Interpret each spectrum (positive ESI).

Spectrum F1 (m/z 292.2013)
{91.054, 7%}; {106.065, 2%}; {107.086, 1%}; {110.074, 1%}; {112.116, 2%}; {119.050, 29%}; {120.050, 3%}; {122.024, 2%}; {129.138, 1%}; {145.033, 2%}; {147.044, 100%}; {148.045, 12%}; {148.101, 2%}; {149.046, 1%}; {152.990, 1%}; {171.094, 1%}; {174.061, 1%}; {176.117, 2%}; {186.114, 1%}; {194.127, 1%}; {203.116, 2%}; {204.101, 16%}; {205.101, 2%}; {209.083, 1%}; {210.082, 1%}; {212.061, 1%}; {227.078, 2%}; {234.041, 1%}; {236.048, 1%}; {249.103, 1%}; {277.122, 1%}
Likely formula C16H25N3O2 ([M+H]+, ion C16H26N3O2+). (p = 0.94). Elutes at 226 s.
Candidates for C16H25N3O2 [M+H]+, with the chance of each: p-Coumaroyl spermidine, NCCCNCCCCNC(=O)C=Cc1ccc(O)cc1 (18%) | NCCCCNCCCNC(=O)C=Cc1ccc(O)cc1 (in silico) (16%) | other (66%)

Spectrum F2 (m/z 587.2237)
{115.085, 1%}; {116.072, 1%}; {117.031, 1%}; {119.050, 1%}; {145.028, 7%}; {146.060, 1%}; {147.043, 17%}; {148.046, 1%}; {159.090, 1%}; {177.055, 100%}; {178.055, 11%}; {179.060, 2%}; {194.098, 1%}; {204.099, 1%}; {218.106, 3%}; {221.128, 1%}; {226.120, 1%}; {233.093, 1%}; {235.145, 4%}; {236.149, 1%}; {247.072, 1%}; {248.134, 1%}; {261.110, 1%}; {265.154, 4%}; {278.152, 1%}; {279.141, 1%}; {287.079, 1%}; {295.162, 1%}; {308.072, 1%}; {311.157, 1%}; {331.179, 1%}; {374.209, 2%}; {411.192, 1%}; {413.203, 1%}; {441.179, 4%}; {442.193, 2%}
Likely formula C29H34N2O11 ([M+H]+, ion C29H35N2O11+). (p = 0.93). Elutes at 227 s.

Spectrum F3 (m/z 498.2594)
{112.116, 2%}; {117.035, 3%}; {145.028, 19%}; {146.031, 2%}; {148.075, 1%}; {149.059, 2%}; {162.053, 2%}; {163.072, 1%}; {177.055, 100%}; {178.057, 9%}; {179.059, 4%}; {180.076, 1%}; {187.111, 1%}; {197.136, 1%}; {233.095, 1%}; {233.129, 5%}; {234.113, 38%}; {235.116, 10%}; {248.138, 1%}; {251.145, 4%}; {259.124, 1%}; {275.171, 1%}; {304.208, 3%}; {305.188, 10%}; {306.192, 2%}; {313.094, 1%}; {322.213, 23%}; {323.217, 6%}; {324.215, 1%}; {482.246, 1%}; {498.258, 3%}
Putatively Di-feruloyl-spermidine (C27H35N3O6, [M+H]+): COc1cc(C=CC(=O)NCCCCNCCCNC(=O)C=Cc2ccc(O)c(OC)c2)ccc1O. (Benzenoids / Phenols). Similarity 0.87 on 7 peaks. Elutes at 230 s.

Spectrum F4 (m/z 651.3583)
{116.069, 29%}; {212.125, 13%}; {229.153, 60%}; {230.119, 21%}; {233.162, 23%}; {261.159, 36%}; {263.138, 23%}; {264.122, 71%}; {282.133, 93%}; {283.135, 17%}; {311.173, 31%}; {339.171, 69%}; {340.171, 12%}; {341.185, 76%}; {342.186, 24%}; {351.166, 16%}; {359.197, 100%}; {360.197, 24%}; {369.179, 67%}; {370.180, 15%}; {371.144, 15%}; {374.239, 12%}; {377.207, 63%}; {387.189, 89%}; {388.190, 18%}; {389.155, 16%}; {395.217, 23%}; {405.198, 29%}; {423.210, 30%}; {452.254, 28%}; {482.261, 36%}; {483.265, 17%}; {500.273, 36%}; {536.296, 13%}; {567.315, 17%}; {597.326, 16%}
Likely formula C32H50N4O10 ([M+H]+, ion C32H51N4O10+). Likely class: Carboxylic acids and derivatives. (p = 0.93). Elutes at 241 s.
Candidates for C32H50N4O10 [M+H]+, with the chance of each: CC(C)CC(NC(=O)C(Cc1ccccc1)NCC(=O)C(O)C(O)C(O)CO)C(=O)NC(CC(C)C)C(=O)N1CCCC1C(=O)O (in silico) (18%) | other (82%)

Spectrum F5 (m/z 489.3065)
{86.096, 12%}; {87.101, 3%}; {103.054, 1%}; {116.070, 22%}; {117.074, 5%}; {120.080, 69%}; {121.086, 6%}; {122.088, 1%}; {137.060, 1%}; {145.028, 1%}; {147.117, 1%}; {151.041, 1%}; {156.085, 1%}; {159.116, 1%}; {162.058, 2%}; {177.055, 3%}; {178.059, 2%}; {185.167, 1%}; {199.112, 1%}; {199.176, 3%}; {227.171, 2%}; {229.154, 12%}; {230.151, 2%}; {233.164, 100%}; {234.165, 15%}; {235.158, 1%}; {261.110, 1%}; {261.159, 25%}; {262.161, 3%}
The ion is C26H41N4O5+. Likely class: Polypeptides. (p = 1.00). Elutes at 251 s.

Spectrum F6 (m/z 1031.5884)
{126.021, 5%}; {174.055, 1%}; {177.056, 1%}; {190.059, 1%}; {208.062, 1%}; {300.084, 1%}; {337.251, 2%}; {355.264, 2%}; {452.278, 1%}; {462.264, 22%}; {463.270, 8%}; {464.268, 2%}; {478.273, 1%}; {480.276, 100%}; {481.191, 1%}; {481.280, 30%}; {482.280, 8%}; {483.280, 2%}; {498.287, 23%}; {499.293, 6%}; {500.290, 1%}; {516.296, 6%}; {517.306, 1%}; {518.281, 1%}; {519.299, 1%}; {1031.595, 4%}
The ion is C52H91N2O14S2+. Likely class: Steroids and steroid derivatives. (p = 1.00). Elutes at 254 s.
Candidates for C26H45NO7S [2M+H]+, with the chance of each: taurohyocholic acid, CC(CCC(=O)NCCS(=O)(=O)O)C1CCC2C3C(O)C(O)C4CC(O)CCC4(C)C3CCC12C (30%) | other (70%)

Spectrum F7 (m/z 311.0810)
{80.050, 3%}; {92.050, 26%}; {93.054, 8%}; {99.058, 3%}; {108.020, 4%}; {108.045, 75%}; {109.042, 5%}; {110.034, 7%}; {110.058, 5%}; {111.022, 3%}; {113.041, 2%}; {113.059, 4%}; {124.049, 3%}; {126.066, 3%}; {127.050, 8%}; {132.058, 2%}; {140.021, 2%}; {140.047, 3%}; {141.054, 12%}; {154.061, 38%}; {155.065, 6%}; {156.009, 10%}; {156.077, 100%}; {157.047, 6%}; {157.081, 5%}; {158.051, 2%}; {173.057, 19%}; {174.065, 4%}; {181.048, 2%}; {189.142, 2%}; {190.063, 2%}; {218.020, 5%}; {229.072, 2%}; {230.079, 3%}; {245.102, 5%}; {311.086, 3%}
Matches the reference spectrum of Sulfadimethoxine. Formula C12H14N4O4S, ion [M+H]+, structure COc1cc(NS(=O)(=O)c2ccc(N)cc2)nc(OC)n1. Class: Benzenoids / Benzene and substituted derivatives. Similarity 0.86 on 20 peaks. Elutes at 256 s.

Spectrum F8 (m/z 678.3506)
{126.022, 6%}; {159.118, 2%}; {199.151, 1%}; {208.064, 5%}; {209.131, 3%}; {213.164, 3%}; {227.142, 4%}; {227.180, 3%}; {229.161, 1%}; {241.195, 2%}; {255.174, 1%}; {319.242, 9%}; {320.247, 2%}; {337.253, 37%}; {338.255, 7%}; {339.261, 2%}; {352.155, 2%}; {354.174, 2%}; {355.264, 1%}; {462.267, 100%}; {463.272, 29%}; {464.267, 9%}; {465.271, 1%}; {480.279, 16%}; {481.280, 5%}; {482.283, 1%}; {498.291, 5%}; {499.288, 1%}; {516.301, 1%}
Likely formula C32H55NO12S ([M+H]+, ion C32H56NO12S+). Likely class: Steroids and steroid derivatives. (p = 0.95). Elutes at 261 s.
Candidates for C32H55NO12S [M+H]+, with the chance of each: CC(CCC(=O)NCCS(=O)(=O)O)C1CCC2C3C(O)CC4CC(OC5OC(CO)C(O)C(O)C5O)CCC4(C)C3CC(O)C12C (43%) | other (57%)

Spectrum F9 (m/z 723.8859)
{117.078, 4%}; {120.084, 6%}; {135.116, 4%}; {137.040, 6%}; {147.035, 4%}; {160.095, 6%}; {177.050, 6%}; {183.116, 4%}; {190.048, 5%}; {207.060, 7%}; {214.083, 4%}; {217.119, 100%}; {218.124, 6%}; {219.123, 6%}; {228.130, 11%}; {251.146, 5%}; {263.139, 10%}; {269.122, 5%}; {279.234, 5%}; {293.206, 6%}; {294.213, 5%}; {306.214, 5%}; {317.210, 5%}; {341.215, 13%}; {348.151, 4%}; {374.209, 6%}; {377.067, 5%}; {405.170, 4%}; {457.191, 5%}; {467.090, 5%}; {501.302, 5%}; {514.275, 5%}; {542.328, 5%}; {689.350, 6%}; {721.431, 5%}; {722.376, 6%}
Not annotated. Elutes at 292 s.

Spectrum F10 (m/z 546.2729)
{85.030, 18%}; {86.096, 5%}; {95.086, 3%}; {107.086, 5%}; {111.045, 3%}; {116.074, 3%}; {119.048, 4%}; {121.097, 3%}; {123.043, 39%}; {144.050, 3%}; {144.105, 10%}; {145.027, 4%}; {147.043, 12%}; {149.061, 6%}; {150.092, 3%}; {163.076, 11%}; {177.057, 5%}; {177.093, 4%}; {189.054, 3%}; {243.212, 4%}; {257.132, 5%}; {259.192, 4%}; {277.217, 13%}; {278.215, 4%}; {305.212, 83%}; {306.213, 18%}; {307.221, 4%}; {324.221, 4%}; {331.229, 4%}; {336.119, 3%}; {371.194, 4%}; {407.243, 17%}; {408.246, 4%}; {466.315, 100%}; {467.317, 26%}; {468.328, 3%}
Likely formula C26H43NO9S ([M+H]+, ion C26H44NO9S+). (p = 0.93). Elutes at 314 s.
Candidates for C26H43NO9S [M+H]+, with the chance of each: C[N+](C)(C)CC(CC(=O)[O-])OC(=O)CCCCCCCCCCCCc1cc(O)cc(OS(=O)(=O)O)c1 (in silico) (22%) | other (78%)

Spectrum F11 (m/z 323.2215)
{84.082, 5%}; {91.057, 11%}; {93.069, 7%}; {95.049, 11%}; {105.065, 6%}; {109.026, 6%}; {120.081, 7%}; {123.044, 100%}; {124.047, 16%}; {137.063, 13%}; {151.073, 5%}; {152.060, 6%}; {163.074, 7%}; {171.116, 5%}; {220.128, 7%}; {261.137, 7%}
The ion is C19H31O4+. (p = 0.96). Elutes at 322 s.

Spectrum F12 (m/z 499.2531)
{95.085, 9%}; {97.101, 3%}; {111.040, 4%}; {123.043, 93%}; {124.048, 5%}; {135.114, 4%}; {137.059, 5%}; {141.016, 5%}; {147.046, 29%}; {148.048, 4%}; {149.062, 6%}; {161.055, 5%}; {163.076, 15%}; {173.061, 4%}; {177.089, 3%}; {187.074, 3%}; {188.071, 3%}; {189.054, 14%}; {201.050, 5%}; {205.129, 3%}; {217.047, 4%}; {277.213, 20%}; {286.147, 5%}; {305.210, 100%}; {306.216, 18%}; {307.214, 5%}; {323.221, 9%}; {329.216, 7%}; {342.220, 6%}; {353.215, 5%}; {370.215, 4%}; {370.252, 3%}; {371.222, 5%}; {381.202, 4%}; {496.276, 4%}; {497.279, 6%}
Likely formula C25H38O10 ([M+H]+, ion C25H39O10+). (p = 0.92). Elutes at 322 s.

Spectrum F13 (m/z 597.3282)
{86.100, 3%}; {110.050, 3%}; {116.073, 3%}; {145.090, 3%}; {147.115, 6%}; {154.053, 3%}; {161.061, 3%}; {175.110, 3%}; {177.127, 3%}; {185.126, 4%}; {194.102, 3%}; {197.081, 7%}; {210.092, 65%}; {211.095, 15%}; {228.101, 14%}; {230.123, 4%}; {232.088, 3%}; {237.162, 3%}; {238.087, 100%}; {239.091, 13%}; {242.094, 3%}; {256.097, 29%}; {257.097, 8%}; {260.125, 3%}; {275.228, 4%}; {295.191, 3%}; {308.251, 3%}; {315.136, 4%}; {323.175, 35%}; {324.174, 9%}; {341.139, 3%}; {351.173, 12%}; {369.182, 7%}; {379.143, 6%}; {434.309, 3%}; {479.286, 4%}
No annotation. Elutes at 325 s.

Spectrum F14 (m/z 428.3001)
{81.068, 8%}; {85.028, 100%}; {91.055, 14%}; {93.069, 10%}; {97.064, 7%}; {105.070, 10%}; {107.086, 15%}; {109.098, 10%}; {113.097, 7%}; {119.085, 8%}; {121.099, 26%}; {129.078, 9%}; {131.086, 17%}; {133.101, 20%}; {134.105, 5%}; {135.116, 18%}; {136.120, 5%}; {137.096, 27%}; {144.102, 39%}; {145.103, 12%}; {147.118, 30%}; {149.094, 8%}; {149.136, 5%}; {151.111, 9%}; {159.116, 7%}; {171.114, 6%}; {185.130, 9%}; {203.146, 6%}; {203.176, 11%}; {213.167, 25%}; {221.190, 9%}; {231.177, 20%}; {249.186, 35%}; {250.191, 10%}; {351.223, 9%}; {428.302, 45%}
[M+H]+ of CAR 16:2;O2, C23H41NO6 (rule-based lipid annotation). Elutes at 328 s.

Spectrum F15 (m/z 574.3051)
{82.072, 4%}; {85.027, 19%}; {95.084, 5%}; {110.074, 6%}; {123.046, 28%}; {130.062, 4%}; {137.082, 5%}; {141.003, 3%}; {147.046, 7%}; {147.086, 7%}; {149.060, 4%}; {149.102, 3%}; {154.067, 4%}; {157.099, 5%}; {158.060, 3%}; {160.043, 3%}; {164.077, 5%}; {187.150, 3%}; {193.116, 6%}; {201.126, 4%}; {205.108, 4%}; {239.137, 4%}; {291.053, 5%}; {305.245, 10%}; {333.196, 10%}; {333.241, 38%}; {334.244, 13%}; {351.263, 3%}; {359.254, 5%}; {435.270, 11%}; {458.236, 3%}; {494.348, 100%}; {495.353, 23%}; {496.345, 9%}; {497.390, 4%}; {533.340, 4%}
Unassigned. Elutes at 341 s.

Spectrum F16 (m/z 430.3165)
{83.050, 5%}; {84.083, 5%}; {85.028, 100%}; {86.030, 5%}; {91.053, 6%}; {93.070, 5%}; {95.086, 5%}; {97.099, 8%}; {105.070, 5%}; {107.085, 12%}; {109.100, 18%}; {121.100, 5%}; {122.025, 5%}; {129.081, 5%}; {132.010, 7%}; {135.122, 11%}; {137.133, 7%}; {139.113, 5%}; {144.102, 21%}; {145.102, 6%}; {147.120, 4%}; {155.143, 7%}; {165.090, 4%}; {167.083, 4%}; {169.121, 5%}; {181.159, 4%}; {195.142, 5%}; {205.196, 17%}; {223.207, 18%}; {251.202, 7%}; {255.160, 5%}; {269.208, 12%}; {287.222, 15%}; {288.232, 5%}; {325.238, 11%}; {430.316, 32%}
acylcarnitine; CAR 16:1;O2; C23H43NO6; [M+H]+. Elutes at 345 s.

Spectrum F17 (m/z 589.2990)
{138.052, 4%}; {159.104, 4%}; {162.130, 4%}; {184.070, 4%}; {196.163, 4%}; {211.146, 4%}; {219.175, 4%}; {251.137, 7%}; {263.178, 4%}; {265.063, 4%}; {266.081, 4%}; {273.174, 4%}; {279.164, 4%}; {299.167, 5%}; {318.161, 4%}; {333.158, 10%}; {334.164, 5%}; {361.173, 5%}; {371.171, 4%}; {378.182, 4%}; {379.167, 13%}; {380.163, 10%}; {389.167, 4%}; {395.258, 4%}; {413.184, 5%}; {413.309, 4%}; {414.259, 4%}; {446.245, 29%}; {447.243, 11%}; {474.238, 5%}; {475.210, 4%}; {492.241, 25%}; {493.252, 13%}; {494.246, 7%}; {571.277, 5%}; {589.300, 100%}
Unknown. Elutes at 347 s.

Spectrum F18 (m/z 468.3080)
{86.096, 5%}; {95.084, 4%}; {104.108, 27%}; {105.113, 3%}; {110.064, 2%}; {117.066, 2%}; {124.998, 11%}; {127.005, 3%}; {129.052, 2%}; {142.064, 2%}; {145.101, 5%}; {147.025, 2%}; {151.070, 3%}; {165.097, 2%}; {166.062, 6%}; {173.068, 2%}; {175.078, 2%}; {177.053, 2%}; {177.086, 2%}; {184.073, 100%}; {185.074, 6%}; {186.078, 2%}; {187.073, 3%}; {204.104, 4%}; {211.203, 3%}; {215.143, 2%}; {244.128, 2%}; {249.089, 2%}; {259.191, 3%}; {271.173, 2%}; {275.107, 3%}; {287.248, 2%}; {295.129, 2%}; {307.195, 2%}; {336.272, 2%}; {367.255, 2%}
Fragments are those of a lysophosphatidylcholine. Mass fits LPC 14:0, C22H46NO7P, as [M+H]+. Elutes at 365 s.

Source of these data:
Species: Mus musculus
Acquired on: maXis
Preparation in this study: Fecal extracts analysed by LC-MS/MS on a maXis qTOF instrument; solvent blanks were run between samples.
This injection: treatment: antibiotics (ampicillin, vancomycin, neomycin, metronidazole) and bile acid gavage; material: feces; method: maXis qTOF, LC-MS/MS
Project: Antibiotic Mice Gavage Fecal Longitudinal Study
